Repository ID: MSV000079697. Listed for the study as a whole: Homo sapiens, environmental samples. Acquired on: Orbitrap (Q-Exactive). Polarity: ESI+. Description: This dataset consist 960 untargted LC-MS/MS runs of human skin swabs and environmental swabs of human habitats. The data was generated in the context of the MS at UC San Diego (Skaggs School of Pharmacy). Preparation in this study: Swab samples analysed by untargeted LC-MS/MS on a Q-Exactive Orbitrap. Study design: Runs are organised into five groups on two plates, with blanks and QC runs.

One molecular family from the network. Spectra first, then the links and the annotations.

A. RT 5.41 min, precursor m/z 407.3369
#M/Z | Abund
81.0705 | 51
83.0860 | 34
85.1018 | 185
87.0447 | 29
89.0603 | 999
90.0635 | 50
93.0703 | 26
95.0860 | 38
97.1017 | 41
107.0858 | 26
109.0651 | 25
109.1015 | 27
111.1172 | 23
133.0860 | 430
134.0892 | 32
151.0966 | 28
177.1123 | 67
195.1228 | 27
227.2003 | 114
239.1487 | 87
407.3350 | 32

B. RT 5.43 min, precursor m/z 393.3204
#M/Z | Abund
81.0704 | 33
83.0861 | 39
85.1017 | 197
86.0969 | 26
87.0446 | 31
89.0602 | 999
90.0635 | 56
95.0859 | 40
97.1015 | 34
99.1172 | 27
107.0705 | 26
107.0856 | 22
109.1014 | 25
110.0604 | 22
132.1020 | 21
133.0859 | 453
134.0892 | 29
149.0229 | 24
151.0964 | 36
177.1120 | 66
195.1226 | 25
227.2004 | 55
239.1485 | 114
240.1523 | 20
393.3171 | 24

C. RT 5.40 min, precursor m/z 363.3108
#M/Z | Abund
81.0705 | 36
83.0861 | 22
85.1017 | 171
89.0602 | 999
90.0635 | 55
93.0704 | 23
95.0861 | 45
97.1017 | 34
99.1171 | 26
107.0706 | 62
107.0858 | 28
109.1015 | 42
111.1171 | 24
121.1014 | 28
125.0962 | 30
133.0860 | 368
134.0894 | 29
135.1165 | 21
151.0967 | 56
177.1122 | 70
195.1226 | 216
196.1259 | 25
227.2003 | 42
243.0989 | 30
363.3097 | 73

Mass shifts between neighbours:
A vs B: delta m/z 14.0165, +CH2
A vs C: delta m/z 44.0261, +C2H4O

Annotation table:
A: Tentative: Laureth-5 (C22H46O6, [M+H]+), CCCCCCCCCCCCOCCOCCOCCOCCOCCO, or a close isomer. Chain isomers are possible. Compound class: Organic oxygen compounds > Organooxygen compounds.
B: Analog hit: Laureth-5 | CCCCCCCCCCCCOCCOCCOCCOCCOCCO | [M+H]+ | delta -14.0157 | -CH2. 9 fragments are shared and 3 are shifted. Formula C21H44O6, [M+H]+. Treat the relationship as a lead only.
C: The ion is C20H43O5+. Class: Organooxygen compounds.
